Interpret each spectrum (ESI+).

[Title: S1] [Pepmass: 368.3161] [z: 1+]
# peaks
79.054:0.08 C6H7+;81.070:0.18 C6H9+;93.070:0.14 C7H9+
95.086:0.18 C7H11+;107.086:0.14 C8H11+;109.101:0.14 C8H13+
121.101:0.15 C9H13+;133.101:0.09 C10H13+;135.117:0.09 C10H15+
165.128:0.09 C11H17O+;221.190:0.09 C15H25O+;333.279:1.00 C22H37O2+
350.306:0.19;351.290:0.39 C22H39O3+
$$$$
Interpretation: Level 3: related to the [M+NH4]+ ion of 5-(1,2,4a,5-tetramethyl-7-oxo-3,4,8,8a-tetrahydro-2H-naphthalen-1-yl)-3-methylpentanoic acid, CC1=CC(=O)CC2C1(C)CCC(C)C2(C)CCC(C)CC(=O)O, with +C2H6 (+30.0470 Da). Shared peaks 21, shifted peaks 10. Likely C22H38O3, observed as [M+NH4]+. The scaffold is a hypothesis. It comes off at 10.0 min.

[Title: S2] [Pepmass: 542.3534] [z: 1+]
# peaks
89.060:1.00 C4H9O2+;93.070:0.09 C7H9+;103.039:0.10 C4H7O3+
117.055:0.34 C5H9O3+;121.101:0.11 C9H13+;133.086:0.85 C6H13O3+
135.117:0.16 C10H15+;139.112:0.35 C9H15O+;153.128:0.21 C10H17O+
171.138:0.37 C10H19O2+;177.112:0.19 C8H17O4+;184.074:0.19 C9H12O4+•
185.154:0.26 C11H21O2+;327.202:0.50 C14H31O8+
$$$$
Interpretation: C25H52NO11+; most likely C25H48O11 as [M+NH4]+. No structure assigned. It comes off at 9.4 min.

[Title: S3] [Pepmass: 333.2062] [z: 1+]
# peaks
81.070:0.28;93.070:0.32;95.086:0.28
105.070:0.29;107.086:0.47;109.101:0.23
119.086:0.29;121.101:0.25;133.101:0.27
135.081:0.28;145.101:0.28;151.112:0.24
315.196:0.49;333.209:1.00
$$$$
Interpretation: No annotation. It comes off at 9.7 min.

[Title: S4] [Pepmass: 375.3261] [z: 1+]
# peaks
81.070:0.56 C6H9+;93.070:0.46 C7H9+;95.086:0.57 C7H11+
97.065:1.00 C6H9O+;107.086:0.74 C8H11+;109.101:0.97 C8H13+
119.086:0.44 C9H11+;121.101:0.53 C9H13+;123.117:0.46 C9H15+
133.101:0.64 C10H13+;135.117:0.56 C10H15+;147.117:0.69 C11H15+
357.316:0.43 C25H41O+;375.327:0.44 C25H43O2+ precursor
$$$$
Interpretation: Ion formula C25H43O2+; adduct and structure open. It comes off at 10.8 min.

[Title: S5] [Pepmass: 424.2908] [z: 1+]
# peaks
81.070:0.49 C6H9+;93.070:0.45 C7H9+;95.086:0.55 C7H11+
107.086:0.81 C8H11+;109.101:0.64 C8H13+;117.055:0.54 C5H9O3+
119.086:0.44 C9H11+;121.101:0.39 C9H13+;133.101:0.37 C10H13+
135.117:0.65 C10H15+;145.101:0.42 C11H13+;153.128:0.96 C10H17O+
185.154:1.00 C11H21O2+;197.154:0.40 C12H21O2+
$$$$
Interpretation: C20H42NO8+; most likely C20H38O8 as [M+NH4]+. No structure assigned. It comes off at 10.0 min.

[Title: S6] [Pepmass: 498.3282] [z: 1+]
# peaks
81.070:0.14 C6H9+;89.060:0.27 C4H9O2+;93.070:0.11 C7H9+
95.086:0.09 C7H11+;97.101:0.10 C7H13+;111.117:0.10 C8H15+
117.055:0.57 C5H9O3+;121.101:0.24 C9H13+;133.086:0.16 C6H13O3+
139.112:1.00 C9H15O+;171.138:0.96 C10H19O2+;183.138:0.44 C11H19O2+
283.175:0.12 C12H27O7+;311.170:0.10 C13H27O8+
$$$$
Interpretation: C23H48NO10+; most likely C23H44O10 as [M+NH4]+. No structure assigned. It comes off at 9.6 min.

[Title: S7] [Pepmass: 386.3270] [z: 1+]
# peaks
81.070:0.25 C6H9+;93.070:0.14 C7H9+;95.086:0.30 C7H11+
99.044:1.00 C5H7O2+;107.086:0.17 C8H11+;109.101:0.17 C8H13+
121.101:0.18 C9H13+;133.101:0.23 C10H13+;173.133:0.13 C13H17+
209.154:0.25 C13H21O2+;226.181:0.14 C13H24NO2+;244.191:0.16 C13H26NO3+
333.279:0.34 C22H37O2+;386.327:0.38 C22H44NO4+ precursor
$$$$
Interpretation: Best ion formula, uncertain: C22H44NO4+. It comes off at 9.9 min.

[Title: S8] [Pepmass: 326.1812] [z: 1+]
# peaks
103.039:0.20 C4H7O3+;117.055:1.00 C5H9O3+;131.070:0.06 C6H11O3+
161.081:0.04 C7H13O4+;203.107:0.04;217.123:0.04
245.117:0.08;263.128:0.08;263.150:0.04
273.113:0.06;291.123:0.14;308.114:0.03
308.151:0.04;309.132:0.17
$$$$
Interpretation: C13H28NO8+; most likely C13H24O8 as [M+NH4]+. No structure assigned. Likely class: Carboxylic acids and derivatives. It comes off at 4.8 min.
Possible structures for C13H24O8 [M+NH4]+ (probability): 7% CCOC(=O)COCCOCCOCCOCC(=O)OC (in silico) | 6% COC(=O)CCOCCOCCOCCOCCC(=O)O | 5% COC(=O)COCCOCCOCCOCCOCC=O | 82% something else

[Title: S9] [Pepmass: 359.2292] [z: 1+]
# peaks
85.029:0.04;86.060:0.12 C4H8NO+;87.044:0.05 C4H7O2+
104.071:0.09 C4H10NO2+;153.102:0.05 C8H13N2O+;154.086:0.70 C8H12NO2+
172.097:1.00 C8H14NO3+;189.124:0.36 C8H17N2O3+;246.156:0.06
257.150:0.34 C12H21N2O4+;274.176:0.31 C12H24N3O4+;324.111:0.05
342.202:0.09 C16H28N3O5+;359.233:0.30 C16H31N4O5+ precursor
$$$$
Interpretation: C16H31N4O5+; most likely C16H30N4O5 as [M+H]+. No structure assigned. It comes off at 1.1 min.
Possible structures for C16H30N4O5 [M+H]+ (probability): 47% NCCCC(=O)NCCCC(=O)NCCCC(=O)NCCCC(=O)O | 53% something else

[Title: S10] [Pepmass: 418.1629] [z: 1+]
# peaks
111.081:0.21 C7H11O+;121.065:0.22 C8H9O+;137.060:0.17 C8H9O2+
139.076:0.22 C8H11O2+;175.076:0.18 C11H11O2+;193.086:0.80 C11H13O3+
217.086:0.25 C13H13O3+;235.096:0.15 C13H15O4+;251.128:0.50 C14H19O4+
311.129:0.20 C19H19O4+;329.139:0.60 C19H21O5+;347.149:0.98 C19H23O6+
365.160:1.00 C17H28KNO5+•;401.137:0.48 C20H26KO6+
$$$$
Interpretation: Ion formula C20H29KNO6+; adduct and structure open. This ion alone may not settle the call. It comes off at 8.0 min.

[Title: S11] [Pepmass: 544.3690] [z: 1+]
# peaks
81.070:0.07 C6H9+;83.086:0.09 C6H11+;89.060:0.33 C4H9O2+
93.070:0.07 C7H9+;95.049:0.07 C6H7O+;97.101:0.39 C7H13+
107.086:0.11 C8H11+;109.065:0.08 C7H9O+;125.096:0.64 C8H13O+
133.086:0.24 C6H13O3+;133.101:0.07 C10H13+;157.122:1.00 C9H17O2+
169.123:0.34 C10H17O2+;371.225:0.08
$$$$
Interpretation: C25H54NO11+; most likely C25H50O11 as [M+NH4]+. No structure assigned. It comes off at 7.9 min.

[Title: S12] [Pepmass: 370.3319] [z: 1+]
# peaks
81.070:0.86 C6H9+;83.086:0.17 C6H11+;95.086:0.87 C7H11+
97.101:0.16 C7H13+;109.101:0.50 C8H13+;121.065:0.29 C8H9O+
121.101:0.17 C9H13+;123.117:0.31 C9H15+;137.133:0.15 C10H17+
165.091:0.20 C10H13O2+;227.128:0.32;317.284:0.20 C22H37O+
335.295:1.00 C22H39O2+;352.321:0.34 C22H42NO2+
$$$$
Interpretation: Ion formula C22H44NO3+; adduct and structure open. It comes off at 10.6 min.

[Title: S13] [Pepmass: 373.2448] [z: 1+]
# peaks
86.060:0.08 C4H8NO+;101.060:0.31 C5H9O2+;118.086:0.13 C5H12NO2+
153.102:0.06 C8H13N2O+;154.086:0.75 C8H12NO2+;186.113:1.00 C9H16NO3+
203.139:0.36 C9H19N2O3+;271.165:0.26 C13H23N2O4+;288.192:0.24 C13H26N3O4+
338.089:0.07;338.127:0.05;356.096:0.06
356.218:0.09 C17H30N3O5+;373.249:0.22 C17H33N4O5+ precursor
$$$$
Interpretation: C17H33N4O5+; most likely C17H32N4O5 as [M+H]+. No structure assigned. It comes off at 2.2 min.
Possible structures for C17H32N4O5 [M+H]+ (probability): 21% COC(=O)CCCNC(=O)CCCNC(=O)CCCNC(=O)CCCN (in silico) | 79% something else

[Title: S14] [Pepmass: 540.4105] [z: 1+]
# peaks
87.044:0.36 C4H7O2+;89.060:0.72 C4H9O2+;103.039:1.00 C4H7O3+
103.075:0.07 C5H11O2+;117.055:0.10 C5H9O3+;131.070:0.16 C6H11O3+
133.086:0.56 C6H13O3+;147.065:0.13 C6H11O4+;175.096:0.06 C8H15O4+
177.113:0.12 C8H17O4+;191.092:0.05 C8H15O5+;235.118:0.08 C10H19O6+
323.170:0.05;341.181:0.34 C14H29O9+
$$$$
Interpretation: C27H58NO9+; most likely C27H54O9 as [M+NH4]+. No structure assigned. Likely class: Carboxylic acids and derivatives. It comes off at 10.8 min.
Possible structures for C27H54O9 [M+NH4]+ (probability): 13% CCCCCCCCCCCCCOCCOCCOCCOCCOCCOCCOCC(=O)O | 87% something else

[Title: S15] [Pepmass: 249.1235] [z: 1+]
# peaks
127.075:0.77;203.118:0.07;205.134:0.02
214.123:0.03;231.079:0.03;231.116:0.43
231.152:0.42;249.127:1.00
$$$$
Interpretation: Unassigned. It comes off at 2.3 min.

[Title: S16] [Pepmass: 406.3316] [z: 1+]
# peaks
81.070:0.13 C6H9+;95.086:0.07 C7H11+;97.101:0.08 C7H13+
107.086:0.27 C8H11+;109.101:1.00 C8H13+;121.102:0.08 C9H13+
125.096:0.27 C8H13O+;127.112:0.08 C8H15O+;143.107:0.58 C8H15O2+
145.102:0.07 C11H13+;159.117:0.09 C12H15+;173.133:0.08 C13H17+
203.143:0.89 C14H19O+;289.217:0.17 C19H29O2+
$$$$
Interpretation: C25H44NO3+; most likely C25H40O3 as [M+NH4]+. No structure assigned. It comes off at 11.1 min.

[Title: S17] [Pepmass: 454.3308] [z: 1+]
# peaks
86.097:0.09 C5H12N+;89.060:0.18;104.107:1.00 C5H14NO+
111.044:0.09 C6H7O2+;117.055:0.10 C5H9O3+;121.101:0.09 C9H13+
133.086:0.14;139.112:0.22 C9H15O+;171.138:0.22 C10H19O2+
184.074:0.12 C5H15NO4P+;201.112:0.20;239.149:0.21
291.136:0.20;454.331:0.17 C22H49NO6P+ precursor
$$$$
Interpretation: C22H49NO6P+; most likely C22H48NO6P as [M+H]+. No structure assigned. It comes off at 9.7 min.

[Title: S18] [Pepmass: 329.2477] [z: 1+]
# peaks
81.070:0.20 C6H9+;95.086:0.19 C7H11+;101.060:1.00 C5H9O2+
105.070:0.17 C8H9+;107.086:0.23 C8H11+;129.018:0.77
129.055:0.53;139.003:0.26;145.101:0.21 C11H13+
157.013:0.29;159.117:0.28 C12H15+;173.133:0.17 C13H17+
215.180:0.18 C16H23+;329.248:0.40 C22H33O2+ precursor
$$$$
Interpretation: Ion formula C22H33O2+; adduct and structure open. It comes off at 10.7 min.

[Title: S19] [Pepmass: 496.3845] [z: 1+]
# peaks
87.044:0.36 C4H7O2+;89.060:0.97 C4H9O2+;103.039:1.00 C4H7O3+
103.075:0.09 C5H11O2+;117.055:0.90 C5H9O3+;131.070:0.26 C6H11O3+
133.086:0.56 C6H13O3+;143.071:0.11 C7H11O3+;147.066:0.11 C6H11O4+
175.097:0.16 C8H15O4+;177.112:0.17 C8H17O4+;251.149:0.13 C11H23O6+
297.155:0.42 C12H25O8+;311.170:0.15 C13H27O8+
$$$$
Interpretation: C25H54NO8+; most likely C25H50O8 as [M+NH4]+. No structure assigned. It comes off at 10.8 min.

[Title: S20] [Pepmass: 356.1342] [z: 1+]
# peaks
87.044:0.09 C4H7O2+;89.060:0.10 C4H9O2+;113.060:1.00 C6H9O2+
139.039:0.14 C7H7O3+;157.050:0.13 C7H9O4+;171.065:0.16 C8H11O4+
275.092:0.09 C15H15O5+;275.128:0.11;289.129:0.08 C13H21O7+
303.124:0.16;321.098:0.18 C16H17O7+;321.135:0.22
339.108:0.13 C16H19O8+;339.146:0.20
$$$$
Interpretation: Best ion formula, uncertain: C16H22NO8+. It comes off at 3.7 min.

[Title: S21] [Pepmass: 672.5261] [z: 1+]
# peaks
81.070:0.09 C6H9+;87.044:0.11 C4H7O2+;89.060:1.00 C4H9O2+
95.086:0.07 C7H11+;109.101:0.06 C8H13+;121.101:0.04
133.086:0.58 C6H13O3+;177.112:0.13 C8H17O4+;206.180:0.03
459.279:0.08;619.383:0.06
$$$$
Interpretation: C34H74NO11+; most likely C34H70O11 as [M+NH4]+. No structure assigned. Likely class: Organooxygen compounds. It comes off at 11.1 min.
Possible structures for C34H70O11 [M+NH4]+ (probability): 28% CCCCCCCCCCCCCCOCCOCCOCCOCCOCCOCCOCCOCCOCCOCCO | 5% CCCCCCCCCCCCC(C)OCCOCCOCCOCCOCCOCCOCCOCCOCCOCCO (in silico) | 67% something else

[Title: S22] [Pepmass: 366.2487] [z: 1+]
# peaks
81.070:0.17 C6H9+;93.070:0.11 C7H9+;95.086:0.12 C7H11+
117.055:0.52 C5H9O3+;121.101:0.24 C9H13+;139.112:0.89 C9H15O+
155.107:0.20 C9H15O2+;171.138:1.00 C10H19O2+;179.092:0.19 C7H15O5+
271.169:0.12;303.196:0.11;317.175:0.15
331.190:0.18;349.201:0.21
$$$$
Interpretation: C17H36NO7+; most likely C17H32O7 as [M+NH4]+. No structure assigned. It comes off at 9.5 min.

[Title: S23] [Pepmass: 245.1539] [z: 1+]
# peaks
109.065:0.08 C7H9O+;121.065:0.08 C8H9O+;137.096:0.20 C9H13O+
143.086:0.07 C11H11+;149.096:0.33 C10H13O+;157.101:0.06 C12H13+
161.096:0.09 C11H13O+;170.109:0.06 C13H14+•;185.133:0.25 C14H17+
187.112:0.06 C13H15O+;199.148:0.06 C15H19+;209.133:0.06 C16H17+
227.143:0.23 C16H19O+;245.154:1.00 C16H21O2+ precursor
$$$$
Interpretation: Ion formula C16H21O2+; adduct and structure open. It comes off at 10.1 min.

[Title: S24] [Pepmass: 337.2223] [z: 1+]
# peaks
89.060:0.62 C4H9O2+;97.101:0.05 C7H13+;99.044:0.11 C5H7O2+
107.086:0.06 C8H11+;125.096:0.08 C8H13O+;133.086:0.19 C6H13O3+
155.071:0.06 C8H11O3+;169.123:1.00 C10H17O2+;177.112:0.12 C8H17O4+
195.122:0.06 C8H19O5+;259.133:0.06;273.149:0.08
301.144:0.07;319.154:0.12
$$$$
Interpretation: C16H33O7+; most likely C16H32O7 as [M+H]+. No structure assigned. It comes off at 6.3 min.

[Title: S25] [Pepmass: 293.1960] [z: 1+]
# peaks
83.086:0.68 C6H11+;89.060:0.14 C4H9O2+;111.081:0.66 C7H11O+
143.107:1.00 C8H15O2+;145.101:0.14 C11H13+;159.117:0.14 C12H15+
173.096:0.18;187.112:0.18;215.107:0.18
229.123:0.14;233.117:0.17;247.132:0.17
275.129:0.19;275.164:0.13
$$$$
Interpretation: C14H29O6+; most likely C14H28O6 as [M+H]+. No structure assigned. It comes off at 6.5 min.
Possible structures for C14H28O6 [M+H]+ (probability): 10% COC(=O)CCCCCCOCCOCCOCCO (in silico) | 90% something else

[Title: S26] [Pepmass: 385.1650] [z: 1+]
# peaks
81.070:0.30 C6H9+;93.070:0.28 C7H9+;95.086:0.37 C7H11+
107.086:0.48 C8H11+;109.101:0.35 C8H13+;119.086:0.33 C9H11+
121.101:0.28 C9H13+;133.101:0.30 C10H13+;145.101:0.32 C11H13+
225.091:1.00 C15H13O2+;243.101:0.60 C15H15O3+;253.086:0.76 C16H13O3+
271.097:0.69 C16H15O4+;289.107:0.72 C16H17O5+
$$$$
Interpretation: Ion formula C22H25O6+; adduct and structure open. It comes off at 9.8 min.

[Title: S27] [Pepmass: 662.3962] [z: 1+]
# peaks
87.044:0.04 C4H7O2+;89.060:0.10 C4H9O2+;97.065:0.04
99.044:0.08 C5H7O2+;103.039:0.09 C4H7O3+;117.055:0.73 C5H9O3+
129.091:0.25 C7H13O2+;133.086:0.07 C6H13O3+;141.091:1.00 C8H13O2+
155.107:0.06 C9H15O2+;161.081:0.06 C7H13O4+
$$$$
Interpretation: C29H60NO15+; most likely C29H56O15 as [M+NH4]+. No structure assigned. It comes off at 6.8 min.
Possible structures for C29H56O15 [M+NH4]+ (probability): 18% COC(=O)COCCOCCOCCOCCOCCOCCOCCOCCOCCOCCOCC(=O)OC(C)(C)C | 4% CC(C)(C)OC(=O)COCCOCCOCCOCCOCCOCCOCCOCCOCCOCCOCCC(=O)O | 4% C=COCCOCCOCCOCCOCCOCCOCCOCCOCCOCCOCCOCCOCC(=O)OC | 74% something else

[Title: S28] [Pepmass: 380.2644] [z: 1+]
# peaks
81.070:0.23 C6H9+;95.086:0.26 C7H11+;97.065:0.22 C6H9O+
99.044:0.25 C5H7O2+;107.086:0.31 C8H11+;109.101:0.24 C8H13+
117.055:0.36 C5H9O3+;119.086:0.26 C9H11+;135.117:0.50 C10H15+
153.128:1.00 C10H17O+;155.107:0.36 C9H15O2+;169.101:0.21 C13H13+
185.154:0.97 C11H21O2+;197.154:0.24 C12H21O2+
$$$$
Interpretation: C18H38NO7+; most likely C18H34O7 as [M+NH4]+. No structure assigned. It comes off at 10.0 min.

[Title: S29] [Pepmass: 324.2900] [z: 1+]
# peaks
81.070:0.56 C6H9+;83.086:0.14 C6H11+;93.070:0.17 C7H9+
95.086:0.52 C7H11+;107.086:0.14 C8H11+;109.101:0.33 C8H13+
121.101:0.18 C9H13+;123.117:0.21 C9H15+;135.117:0.19 C10H15+
149.133:0.11 C11H17+;153.128:0.11 C10H17O+;289.253:0.18 C20H33O+
307.264:1.00 C20H35O2+;324.291:0.23 C20H38NO2+ precursor
$$$$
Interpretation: Ion formula C20H38NO2+; adduct and structure open. It comes off at 10.5 min.

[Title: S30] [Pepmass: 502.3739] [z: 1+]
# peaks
85.101:0.20 C6H13+;89.060:1.00;93.070:0.18 C7H9+
121.065:0.65 C8H9O+;133.086:0.67;135.081:0.15 C9H11O+
147.081:0.18 C10H11O+;149.096:0.21 C10H13O+;165.091:0.48 C10H13O2+
177.112:0.17;247.206:0.17 C17H27O+;291.232:0.40
359.207:0.39 C18H31O7+;485.349:0.24
$$$$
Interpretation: Ion formula C27H52NO7+; adduct and structure open. It comes off at 10.6 min.

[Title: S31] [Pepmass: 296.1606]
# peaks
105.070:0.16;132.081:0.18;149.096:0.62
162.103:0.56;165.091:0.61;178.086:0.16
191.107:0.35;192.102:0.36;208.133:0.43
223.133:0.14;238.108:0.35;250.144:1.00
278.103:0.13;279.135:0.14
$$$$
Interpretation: Not annotated. It comes off at 3.1 min.

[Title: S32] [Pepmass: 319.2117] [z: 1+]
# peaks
89.060:0.33 C4H9O2+;99.044:0.22 C5H7O2+;157.101:0.16 C12H13+
169.123:1.00 C10H17O2+;171.117:0.17 C13H15+;185.132:0.15 C14H17+
213.127:0.20;227.143:0.16;255.138:0.23
259.134:0.19;273.149:0.28;283.134:0.15
287.138:0.18;301.145:0.39
$$$$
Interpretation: C16H31O6+; most likely C16H30O6 as [M+H]+. No structure assigned. It comes off at 6.3 min.

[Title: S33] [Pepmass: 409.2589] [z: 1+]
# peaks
81.070:0.16 C6H9+;83.086:0.64 C6H11+;85.065:0.18 C5H9O+
93.070:0.17 C7H9+;95.086:0.16 C7H11+;107.086:0.23 C8H11+
109.101:1.00 C8H13+;111.081:0.47 C7H11O+;119.086:0.14 C9H11+
121.101:0.15 C9H13+;129.091:0.27 C7H13O2+;133.102:0.17 C10H13+
151.112:0.15 C10H15O+;195.102:0.15 C11H15O3+
$$$$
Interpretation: C23H37O6+; most likely C23H36O6 as [M+H]+. No structure assigned. It comes off at 9.0 min.

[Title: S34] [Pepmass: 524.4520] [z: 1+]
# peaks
89.060:0.91;133.086:0.71;177.113:0.19
191.092:0.05 C8H15O5+;195.122:0.05 C8H19O5+;239.150:0.48 C10H23O6+
283.175:1.00 C12H27O7+;524.451:0.21 C28H62NO7+ precursor
$$$$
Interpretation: C28H62NO7+; most likely C28H58O7 as [M+NH4]+. No structure assigned. It comes off at 11.1 min.
Possible structures for C28H58O7 [M+NH4]+ (probability): 45% CCCCCCCCCCCCCCCCOCCOCCOCCOCCOCCOCCO | 4% CCCCCCCCCCCCCCC(C)OCCOCCOCCOCCOCCOCCO (in silico) | 51% something else

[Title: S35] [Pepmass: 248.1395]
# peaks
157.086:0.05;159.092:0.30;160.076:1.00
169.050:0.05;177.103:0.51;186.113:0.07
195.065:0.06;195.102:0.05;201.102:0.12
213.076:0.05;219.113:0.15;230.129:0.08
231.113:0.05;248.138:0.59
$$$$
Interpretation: No confident match or formula. It comes off at 2.6 min.

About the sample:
Source given for the study: Ocean Environmental Samples
Instrument: Q Exactive
Method: Q Exactive
Data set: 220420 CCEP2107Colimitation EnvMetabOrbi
